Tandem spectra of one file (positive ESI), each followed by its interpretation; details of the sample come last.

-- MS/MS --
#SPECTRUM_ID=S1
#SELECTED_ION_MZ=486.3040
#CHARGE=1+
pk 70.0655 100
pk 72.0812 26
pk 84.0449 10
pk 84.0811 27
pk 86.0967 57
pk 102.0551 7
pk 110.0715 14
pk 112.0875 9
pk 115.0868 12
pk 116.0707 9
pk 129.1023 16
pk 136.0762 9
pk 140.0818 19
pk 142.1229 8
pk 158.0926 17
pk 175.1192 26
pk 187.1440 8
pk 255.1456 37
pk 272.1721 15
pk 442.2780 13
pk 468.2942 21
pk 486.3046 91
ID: C21H40N7O6+; most likely C21H39N7O6 as [M+H]+. No structure assigned. Confidence 0.98. RT = 136 s.
Fragment ions: 70.0655 = C4H8N+; 72.0812 = C4H10N+; 84.0449 = C4H6NO+; 84.0811 = C5H10N+; 86.0967 = C5H12N+; 102.0551 = C4H8NO2+; 110.0715 = C5H8N3+; 112.0875 = C5H10N3+; 115.0868 = C5H11N2O+; 116.0707 = C5H10NO2+; 129.1023 = C6H13N2O+; 136.0762 = C8H10NO+; 140.0818 = C6H10N3O+; 142.1229 = C8H16NO+; 158.0926 = C6H12N3O2+; 175.1192 = C6H15N4O2+; 187.1440 = C9H19N2O2+; 255.1456 = C11H19N4O3+; 272.1721 = C11H22N5O3+; 442.2780 = C19H36N7O5+; 468.2942 = C21H38N7O5+; 486.3046 = C21H40N7O6+ precursor

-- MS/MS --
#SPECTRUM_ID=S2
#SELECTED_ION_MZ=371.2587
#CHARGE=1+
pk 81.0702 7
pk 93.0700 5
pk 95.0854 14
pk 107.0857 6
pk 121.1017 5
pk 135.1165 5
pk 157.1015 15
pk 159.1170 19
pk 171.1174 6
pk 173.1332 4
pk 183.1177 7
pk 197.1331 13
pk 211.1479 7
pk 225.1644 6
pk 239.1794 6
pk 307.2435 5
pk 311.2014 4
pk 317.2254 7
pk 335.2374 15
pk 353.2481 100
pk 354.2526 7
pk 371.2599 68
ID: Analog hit: Deoxycholic acid | CC(CCC(=O)O)C1CCC2C3CCC4CC(O)CCC4(C)C3CC(O)C12C | [M+H-H2O]+ | delta -4.0313 | -H4. Ion formula C24H35O3+. The link is tentative. RT = 236 s.
Fragment ions: 81.0702 = C6H9+; 93.0700 = C7H9+; 95.0854 = C7H11+; 107.0857 = C8H11+; 121.1017 = C9H13+; 135.1165 = C10H15+; 157.1015 = C12H13+; 159.1170 = C12H15+; 171.1174 = C13H15+; 173.1332 = C13H17+; 183.1177 = C14H15+; 197.1331 = C15H17+; 211.1479 = C16H19+; 239.1794 = C18H23+; 307.2435 = C23H31+; 335.2374 = C24H31O+; 353.2481 = C24H33O2+; 371.2599 = C24H35O3+ precursor

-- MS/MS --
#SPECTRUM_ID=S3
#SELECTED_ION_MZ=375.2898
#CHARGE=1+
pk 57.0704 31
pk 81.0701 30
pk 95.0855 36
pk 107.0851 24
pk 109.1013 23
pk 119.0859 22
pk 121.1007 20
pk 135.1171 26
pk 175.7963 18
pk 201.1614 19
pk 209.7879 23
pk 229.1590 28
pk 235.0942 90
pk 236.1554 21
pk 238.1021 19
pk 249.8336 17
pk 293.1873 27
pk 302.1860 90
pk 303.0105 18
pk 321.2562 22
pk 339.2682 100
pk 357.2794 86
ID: The ion is C24H39O3+. Confidence 0.97. RT = 321 s.
Fragment ions: 57.0704 = C4H9+; 81.0701 = C6H9+; 95.0855 = C7H11+; 107.0851 = C8H11+; 109.1013 = C8H13+; 119.0859 = C9H11+; 121.1007 = C9H13+; 135.1171 = C10H15+; 229.1590 = C16H21O+; 339.2682 = C24H35O+; 357.2794 = C24H37O2+

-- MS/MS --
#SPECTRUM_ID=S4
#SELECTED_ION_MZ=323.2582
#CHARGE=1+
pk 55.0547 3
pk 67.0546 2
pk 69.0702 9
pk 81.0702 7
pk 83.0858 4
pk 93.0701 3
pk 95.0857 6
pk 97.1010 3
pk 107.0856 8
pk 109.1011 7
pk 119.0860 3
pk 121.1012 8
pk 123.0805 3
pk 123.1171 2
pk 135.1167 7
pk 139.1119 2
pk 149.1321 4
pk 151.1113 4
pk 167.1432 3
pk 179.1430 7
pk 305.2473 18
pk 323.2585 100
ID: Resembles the [M+H-H2O]+ spectrum of FA 18:1 (m/z 265.2526); the precursor differs by +C2H2O2. Ion formula C20H35O3+. The scaffold is a hypothesis. RT = 478 s.
Fragment ions: 55.0547 = C4H7+; 67.0546 = C5H7+; 69.0702 = C5H9+; 81.0702 = C6H9+; 83.0858 = C6H11+; 93.0701 = C7H9+; 95.0857 = C7H11+; 97.1010 = C7H13+; 107.0856 = C8H11+; 109.1011 = C8H13+; 121.1012 = C9H13+; 123.1171 = C9H15+; 135.1167 = C10H15+; 139.1119 = C9H15O+; 149.1321 = C11H17+; 305.2473 = C20H33O2+; 323.2585 = C20H35O3+ precursor

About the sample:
Source: Mus musculus
Acquired on: Q Exactive
Study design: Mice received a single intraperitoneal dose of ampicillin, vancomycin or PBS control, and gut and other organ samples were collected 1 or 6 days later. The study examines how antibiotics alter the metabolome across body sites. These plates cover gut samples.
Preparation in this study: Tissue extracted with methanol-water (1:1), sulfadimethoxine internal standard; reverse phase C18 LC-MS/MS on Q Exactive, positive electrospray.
Extract: methanol-water (1:1)
Method: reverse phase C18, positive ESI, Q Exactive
Study: ABX 3D Mouse Plates 1-16
MassIVE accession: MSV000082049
